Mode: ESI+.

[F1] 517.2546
m/z 162.0913=61 "C10H12NO+";180.1019=42 "C10H14NO2+";188.1075=42 "C12H14NO+";202.1227=37;320.1640=41 "C21H22NO2+";337.1909=233 "C21H25N2O2+";338.1748=176 "C21H24NO3+";355.2014=966 "C21H27N2O3+";499.2438=139 "C27H35N2O7+ (loss of H2O)";517.2544=999 "C27H37N2O8+ (precursor)".
-> The ion is C27H37N2O8+. RT 4.1 min.

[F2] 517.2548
m/z 162.0915=49 "C10H12NO+";180.1019=50 "C10H14NO2+";188.1071=47 "C12H14NO+";202.1227=37;320.1642=32;337.1910=224 "C21H25N2O2+";338.1748=165 "C21H24NO3+";355.2014=944 "C21H27N2O3+";499.2450=128 "C27H35N2O7+ (loss of H2O)";517.2544=999 "C27H37N2O8+ (precursor)".
-> The ion is C27H37N2O8+. RT 4.1 min.

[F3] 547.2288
m/z 158.0963=40 "C11H12N+";336.1219=31;350.1386=165 "C21H20NO4+";368.1490=999 "C21H22NO5+";385.1751=56 "C21H25N2O5+";530.2018=453 "C27H32NO10+ (loss of NH3)";547.2233=92 "C27H35N2O10+ (precursor)".
-> The ion is C27H35N2O10+. RT 4.1 min.

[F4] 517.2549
m/z 162.0914=67 "C10H12NO+";176.1066=37;180.1017=52 "C10H14NO2+";188.1070=46 "C12H14NO+";202.1224=35;337.1907=235 "C21H25N2O2+";338.1747=195 "C21H24NO3+";355.2013=995 "C21H27N2O3+";499.2445=136 "C27H35N2O7+ (loss of H2O)";517.2545=999 "C27H37N2O8+ (precursor)".
-> Ion C27H37N2O8+, likely [M+H]+ of C27H36N2O8; structure open. RT 4.1 min.

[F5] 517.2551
m/z 162.0913=74 "C10H12NO+";180.1017=57 "C10H14NO2+";188.1070=43 "C12H14NO+";202.1221=36;320.1648=45 "C21H22NO2+";337.1907=243 "C21H25N2O2+";338.1747=180 "C21H24NO3+";355.2014=988 "C21H27N2O3+";499.2437=128 "C27H35N2O7+ (loss of H2O)";517.2546=999 "C27H37N2O8+ (precursor)".
-> Ion C27H37N2O8+, likely [M+H]+ of C27H36N2O8; structure open. RT 4.1 min.

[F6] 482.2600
m/z 85.0289=116 "C4H5O2+";87.0445=198 "C4H7O2+";93.0703=538 "C7H9+";97.0288=215 "C5H5O2+";107.0858=512 "C8H11+";115.0392=527 "C5H7O3+";133.0495=555 "C5H9O4+";135.1168=999 "C10H15+";153.1273=210 "C10H17O+";171.1378=146 "C10H19O2+".
-> Ion C21H40NO11+, likely [M+NH4]+ of C21H36O11; structure open. Likely class: Prenol lipids. RT 4.1 min.

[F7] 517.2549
m/z 162.0916=50 "C10H12NO+";176.1074=27;180.1018=37 "C10H14NO2+";188.1071=33;202.1225=29;337.1907=197 "C21H25N2O2+";338.1746=155 "C21H24NO3+";355.2013=878 "C21H27N2O3+";499.2440=109 "C27H35N2O7+ (loss of H2O)";517.2545=999 "C27H37N2O8+ (precursor)".
-> Ion C27H37N2O8+, likely [M+H]+ of C27H36N2O8; structure open. RT 4.1 min.

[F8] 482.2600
m/z 69.0342=135 "C4H5O+";85.0289=155 "C4H5O2+";87.0446=283 "C4H7O2+";93.0703=475 "C7H9+";97.0288=286 "C5H5O2+";107.0858=594 "C8H11+";115.0392=690 "C5H7O3+";133.0495=714 "C5H9O4+";135.1168=999 "C10H15+";153.1275=172 "C10H17O+".
-> Ion C21H40NO11+, likely [M+NH4]+ of C21H36O11; structure open. Likely class: Prenol lipids. RT 4.1 min.

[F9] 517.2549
m/z 162.0911=54 "C10H12NO+";176.1067=32;180.1018=49 "C10H14NO2+";188.1068=41 "C12H14NO+";320.1646=45 "C21H22NO2+";337.1907=241 "C21H25N2O2+";338.1747=181 "C21H24NO3+";355.2013=980 "C21H27N2O3+";499.2443=122 "C27H35N2O7+ (loss of H2O)";517.2546=999 "C27H37N2O8+ (precursor)".
-> Ion C27H37N2O8+, likely [M+H]+ of C27H36N2O8; structure open. RT 4.2 min.

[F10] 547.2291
m/z 138.0549=48 "C7H8NO2+";176.0706=170 "C10H10NO2+";350.1392=38;353.1491=42 "C20H21N2O4+";367.1645=44 "C21H23N2O4+";368.1486=79 "C21H22NO5+";385.1755=999 "C21H25N2O5+";515.2027=64 "C26H31N2O9+ (loss of CH4O)";530.2025=135 "C27H32NO10+ (loss of NH3)";547.2283=609 "C27H35N2O10+ (precursor)".
-> Ion C27H35N2O10+, likely [M+H]+ of C27H34N2O10; structure open. RT 4.2 min.
Chance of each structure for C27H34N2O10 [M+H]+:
  C=CC1C(OC2OC(CO)C(O)C(O)C2O)OC=C(C(=O)OC)C1CC1NCCc2c1[nH]c1ccc(O)cc21 (14%)
  none of these (86%)

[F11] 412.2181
m/z 69.0342=125 "C4H5O+";73.0290=694 "C3H5O2+";85.0289=873 "C4H5O2+";97.0288=565 "C5H5O2+";115.0392=465 "C5H7O3+";127.0390=495 "C6H7O3+";133.0495=712 "C5H9O4+";145.0495=999 "C6H9O4+";163.0600=348 "C6H11O5+";259.0811=147.
-> [M+NH4]+, C17H30O10, O(CC1OC(OCCC=CCC)C(O)C(O)C1O)C1OCC(O)C(O)C1O, 3-Hexenylvicianoside [level 2] Isomers are not excluded. Belongs to Fatty Acyls. RT 4.2 min.

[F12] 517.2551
m/z 162.0911=65 "C10H12NO+";180.1021=47 "C10H14NO2+";188.1070=36;202.1231=32;320.1638=44 "C21H22NO2+";337.1908=243 "C21H25N2O2+";338.1749=179 "C21H24NO3+";355.2014=999 "C21H27N2O3+";499.2449=113 "C27H35N2O7+ (loss of H2O)";517.2547=983 "C27H37N2O8+ (precursor)".
-> Ion C27H37N2O8+, likely [M+H]+ of C27H36N2O8; structure open. RT 4.2 min.

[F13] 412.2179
m/z 61.0291=147 "C2H5O2+";73.0290=770 "C3H5O2+";85.0289=874 "C4H5O2+";97.0288=497 "C5H5O2+";115.0391=406 "C5H7O3+";127.0391=502 "C6H7O3+";133.0495=783 "C5H9O4+";145.0496=999 "C6H9O4+";163.0603=287 "C6H11O5+";259.0822=155.
-> [M+NH4]+ of 3-Hexenylvicianoside (C17H30O10); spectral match. CCC=CCCOC1OC(COC2OCC(O)C(O)C2O)C(O)C(O)C1O A positional isomer or stereoisomer could give the same spectrum. (Fatty Acyls). RT 4.2 min.

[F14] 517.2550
m/z 162.0911=70 "C10H12NO+";180.1022=51 "C10H14NO2+";188.1069=41 "C12H14NO+";320.1645=43 "C21H22NO2+";337.1909=235 "C21H25N2O2+";338.1751=184 "C21H24NO3+";355.2014=999 "C21H27N2O3+";499.2439=121 "C27H35N2O7+ (loss of H2O)";517.2548=946 "C27H37N2O8+ (precursor)".
-> Ion C27H37N2O8+, likely [M+H]+ of C27H36N2O8; structure open. RT 4.2 min.

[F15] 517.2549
m/z 162.0912=51 "C10H12NO+";176.1070=35;180.1018=49 "C10H14NO2+";188.1070=42 "C12H14NO+";337.1907=234 "C21H25N2O2+";338.1748=186 "C21H24NO3+";355.2014=999 "C21H27N2O3+";485.2282=45 "C26H33N2O7+ (loss of CH4O)";499.2465=115;517.2546=943 "C27H37N2O8+ (precursor)".
-> Ion C27H37N2O8+, likely [M+H]+ of C27H36N2O8; structure open. RT 4.2 min.

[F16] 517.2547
m/z 162.0912=62 "C10H12NO+";176.1073=37;180.1018=58 "C10H14NO2+";188.1073=37;320.1654=47 "C21H22NO2+";337.1908=234 "C21H25N2O2+";338.1747=197 "C21H24NO3+";355.2013=999 "C21H27N2O3+";499.2451=101 "C27H35N2O7+ (loss of H2O)";517.2548=956 "C27H37N2O8+ (precursor)".
-> The ion is C27H37N2O8+. RT 4.2 min.

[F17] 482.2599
m/z 85.0289=127 "C4H5O2+";87.0446=189 "C4H7O2+";93.0703=509 "C7H9+";95.0859=123 "C7H11+";97.0288=222 "C5H5O2+";107.0858=726 "C8H11+";115.0392=579 "C5H7O3+";133.0496=637 "C5H9O4+";135.1168=999 "C10H15+";153.1273=140 "C10H17O+".
-> Ion C21H40NO11+, likely [M+NH4]+ of C21H36O11; structure open. Likely class: Prenol lipids. RT 4.2 min.

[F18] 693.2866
m/z 160.0756=71 "C10H10NO+";186.0915=46 "C12H12NO+";297.1234=39;337.1546=97 "C20H21N2O3+";369.1806=649 "C21H25N2O4+";459.1762=112 "C23H27N2O8+";499.2070=143 "C26H31N2O8+";515.2390=53 "C27H35N2O8+";531.2336=999 "C27H35N2O9+";693.2849=196 "C33H45N2O14+ (precursor)".
-> Ion C33H45N2O14+, likely [M+H]+ of C33H44N2O14; structure open. Likely class: Organooxygen compounds. RT 4.3 min.

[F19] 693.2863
m/z 160.0756=58 "C10H10NO+";186.0915=44 "C12H12NO+";297.1226=48 "C17H17N2O3+";337.1546=82 "C20H21N2O3+";369.1807=570 "C21H25N2O4+";459.1758=118 "C23H27N2O8+";499.2072=158 "C26H31N2O8+";515.2382=53 "C27H35N2O8+";531.2337=999 "C27H35N2O9+";693.2856=215 "C33H45N2O14+ (precursor)".
-> Ion C33H45N2O14+, likely [M+H]+ of C33H44N2O14; structure open. RT 4.3 min.

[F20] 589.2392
m/z 124.0758=147 "C7H10NO+";166.0863=320 "C9H12NO2+";212.0704=243 "C13H10NO2+";335.1388=123 "C20H19N2O3+";365.1507=85 "C21H21N2O4+";367.1647=169 "C21H23N2O4+";377.1495=187 "C22H21N2O4+";385.1754=87 "C21H25N2O5+";427.1863=999 "C23H27N2O6+";589.2375=699 "C29H37N2O11+ (precursor)".
-> Ion C29H37N2O11+, likely [M+H]+ of C29H36N2O11; structure open. RT 4.3 min.

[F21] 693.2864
m/z 160.0764=64 "C10H10NO+";186.0921=54 "C12H12NO+";337.1536=93;351.1686=73;369.1805=592 "C21H25N2O4+";459.1767=117 "C23H27N2O8+";499.2071=142 "C26H31N2O8+";515.2403=55 "C27H35N2O8+";531.2339=999 "C27H35N2O9+";693.2821=231 "C33H45N2O14+ (precursor)".
-> Ion C33H45N2O14+, likely [M+H]+ of C33H44N2O14; structure open. RT 4.3 min.

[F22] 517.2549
m/z 109.0651=72 "C7H9O+";162.0913=109 "C10H12NO+";320.1644=82 "C21H22NO2+";337.1911=211 "C21H25N2O2+";338.1748=243 "C21H24NO3+";355.2015=999 "C21H27N2O3+";485.2279=93 "C26H33N2O7+ (loss of CH4O)";499.2493=76;500.2287=73 "C27H34NO8+ (loss of NH3)";517.2554=969 "C27H37N2O8+ (precursor)".
-> Ion C27H37N2O8+, likely [M+H]+ of C27H36N2O8; structure open. RT 4.3 min.

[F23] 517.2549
m/z 85.0280=42 "C4H5O2+";162.0911=66 "C10H12NO+";180.1018=48 "C10H14NO2+";320.1645=47 "C21H22NO2+";337.1909=223 "C21H25N2O2+";338.1748=188 "C21H24NO3+";355.2014=999 "C21H27N2O3+";485.2285=177 "C26H33N2O7+ (loss of CH4O)";499.2464=83;517.2552=959 "C27H37N2O8+ (precursor)".
-> Ion C27H37N2O8+, likely [M+H]+ of C27H36N2O8; structure open. RT 4.3 min.

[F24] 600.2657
m/z 71.0498=320 "C4H7O+";85.0289=379 "C4H5O2+";167.0703=713 "C9H11O3+";205.0860=999 "C12H13O3+";217.0859=300 "C13H13O3+";235.0964=223 "C13H15O4+";265.1071=276 "C14H17O5+";330.1099=254 "C18H18O6+•";383.1487=661;401.1596=271.
-> Ion C28H42NO13+, likely [M+NH4]+ of C28H38O13; structure open. RT 4.3 min.

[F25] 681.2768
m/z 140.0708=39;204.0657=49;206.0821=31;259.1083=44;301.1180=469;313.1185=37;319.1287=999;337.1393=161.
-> No annotation. RT 4.3 min.

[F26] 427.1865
m/z 160.0757=162 "C10H10NO+";166.0862=135 "C9H12NO2+";238.1072=87 "C12H16NO4+";293.1283=101 "C18H17N2O2+";325.1546=87 "C19H21N2O3+";335.1388=80 "C20H19N2O3+ (loss of C3H8O3)";367.1651=294 "C21H23N2O4+ (loss of C2H4O2)";385.1755=215 "C21H25N2O5+ (loss of C2H2O)";409.1762=70 "C23H25N2O5+ (loss of H2O)";427.1861=999 "C23H27N2O6+ (precursor)".
-> The ion is C23H27N2O6+. RT 4.3 min.

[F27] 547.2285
m/z 160.0756=204 "C10H10NO+";165.0540=123 "C9H9O3+";265.1339=289 "C17H17N2O+";283.1080=181 "C16H15N2O3+";297.1219=117 "C14H19NO6+•";335.1404=133;353.1489=149 "C20H21N2O4+";367.1652=422 "C21H23N2O4+";385.1764=468 "C21H25N2O5+";547.2273=999 "C27H35N2O10+ (precursor)".
-> Ion C27H35N2O10+, likely [M+H]+ of C27H34N2O10; structure open. RT 4.4 min.

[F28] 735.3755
m/z 122.0967=123 "C8H12N+";211.8590=6;244.0962=8 "C14H14NO3+";383.1954=6;556.2835=10;568.2763=7;600.2695=12 "C34H38N3O7+";622.0595=6;628.3011=113 "C36H42N3O7+";735.3748=999 "C43H51N4O7+ (precursor)".
-> The ion is C43H51N4O7+. RT 4.4 min.

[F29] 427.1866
m/z 160.0757=115 "C10H10NO+";166.0863=122 "C9H12NO2+";238.1071=75 "C12H16NO4+";293.1277=97 "C18H17N2O2+";325.1548=81 "C19H21N2O3+";335.1388=79 "C20H19N2O3+ (loss of C3H8O3)";367.1651=253 "C21H23N2O4+ (loss of C2H4O2)";385.1756=204 "C21H25N2O5+ (loss of C2H2O)";409.1750=72 "C23H25N2O5+ (loss of H2O)";427.1857=999 "C23H27N2O6+ (precursor)".
-> Ion C23H27N2O6+, likely [M+H]+ of C23H26N2O6; structure open. RT 4.4 min.

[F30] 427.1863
m/z 160.0757=40 "C10H10NO+";166.0864=56 "C9H12NO2+";238.1072=40 "C12H16NO4+";340.1183=44 "C19H18NO5+ (loss of C4H9NO)";367.1658=115 "C21H23N2O4+ (loss of C2H4O2)";381.1808=114 "C22H25N2O4+ (loss of CH2O2)";384.1436=39 "C21H22NO6+ (loss of C2H5N)";385.1742=67;386.2021=38;427.1860=999 "C23H27N2O6+ (precursor)".
-> Ion C23H27N2O6+, likely [M+H]+ of C23H26N2O6; structure open. RT 4.4 min.

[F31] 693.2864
m/z 160.0756=31;297.1232=63 "C17H17N2O3+";337.1546=59 "C20H21N2O3+";369.1807=999 "C21H25N2O4+";459.1761=33;499.2074=77 "C26H31N2O8+";531.2338=117 "C27H35N2O9+";693.2863=291 "C33H45N2O14+ (precursor)".
-> Ion C33H45N2O14+, likely [M+H]+ of C33H44N2O14; structure open. Likely class: Organooxygen compounds. RT 4.4 min.

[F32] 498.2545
m/z 73.0291=75 "C3H5O2+";85.0290=92 "C4H5O2+";97.0288=77 "C5H5O2+";123.1170=246 "C9H15+";127.0392=58 "C6H7O3+";133.0496=78 "C5H9O4+";145.0496=62 "C6H9O4+";151.1117=88 "C10H15O+";169.1223=819 "C10H17O2+";187.1329=999 "C10H19O3+".
-> Ion C21H40NO12+, likely [M+NH4]+ of C21H36O12; structure open. RT 4.4 min.

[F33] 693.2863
m/z 160.0761=38;297.1238=56 "C17H17N2O3+";337.1554=58 "C20H21N2O3+";369.1806=999 "C21H25N2O4+";459.1768=34;499.2079=83 "C26H31N2O8+";531.2352=120 "C27H35N2O9+";693.2850=335 "C33H45N2O14+ (precursor)".
-> Ion C33H45N2O14+, likely [M+H]+ of C33H44N2O14; structure open. Likely class: Organooxygen compounds. RT 4.4 min.

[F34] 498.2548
m/z 81.0704=70 "C6H9+";87.0446=60 "C4H7O2+";97.0289=63 "C5H5O2+";115.0393=143 "C5H7O3+";123.1170=265 "C9H15+";133.0496=141 "C5H9O4+";151.1117=123 "C10H15O+";169.1223=959 "C10H17O2+";187.1328=999 "C10H19O3+".
-> Ion C21H40NO12+, likely [M+NH4]+ of C21H36O12; structure open. RT 4.5 min.

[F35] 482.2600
m/z 71.0498=35;85.0290=35 "C4H5O2+";87.0446=56 "C4H7O2+";97.0288=78 "C5H5O2+";115.0392=212 "C5H7O3+";133.0496=223 "C5H9O4+";135.1168=101 "C10H15+";145.0496=34 "C6H9O4+";153.1274=999 "C10H17O+".
-> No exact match. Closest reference: a known compound, CC(O)C=CC1C(C)CC(OC2OC(COC3OCC(O)(CO)C3O)C(O)C(O)C2O)CC1(C)C ([M+NH4]+ 524.3065), shifted by -42.0470 (-C3H6). Likely C21H36O11, observed as [M+NH4]+. The link is tentative. RT 4.5 min.

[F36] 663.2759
m/z 144.0804=337 "C10H10N+";323.1022=370 "C18H15N2O4+";334.1436=423 "C21H20NO3+";340.1541=431 "C20H22NO4+";352.1539=801 "C21H22NO4+";369.1806=345 "C21H25N2O4+";514.2072=736 "C27H32NO9+";531.2372=252;646.2493=999 "C32H40NO13+ (loss of NH3)";663.2726=931 "C32H43N2O13+ (precursor)".
-> Ion C32H43N2O13+, likely [M+H]+ of C32H42N2O13; structure open. RT 4.5 min.

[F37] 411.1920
m/z 166.0863=56 "C9H12NO2+";172.0757=136 "C11H10NO+";173.0835=32 "C11H11NO+•";186.0913=70 "C12H12NO+";238.1244=58;240.1398=25;291.1490=32 "C19H19N2O+";319.1441=39 "C20H19N2O2+ (loss of C3H8O3)";351.1703=143 "C21H23N2O3+ (loss of C2H4O2)";411.1914=999 "C23H27N2O5+ (precursor)".
-> Ion C23H27N2O5+, likely [M+H]+ of C23H26N2O5; structure open. RT 4.5 min.

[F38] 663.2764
m/z 144.0808=310 "C10H10N+";282.1123=164 "C17H16NO3+";320.1281=127 "C20H18NO3+";334.1436=423 "C21H20NO3+";340.1540=267 "C20H22NO4+";351.1700=128 "C21H23N2O3+";352.1541=999 "C21H22NO4+";369.1806=335 "C21H25N2O4+";646.2488=612 "C32H40NO13+ (loss of NH3)";663.2744=455 "C32H43N2O13+ (precursor)".
-> Ion C32H43N2O13+, likely [M+H]+ of C32H42N2O13; structure open. RT 4.6 min.

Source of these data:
Species: Phyla scaberrima
MS platform: Orbitrap Fusion
Setting: botanical garden, adult live plants
Material: leaf
Study: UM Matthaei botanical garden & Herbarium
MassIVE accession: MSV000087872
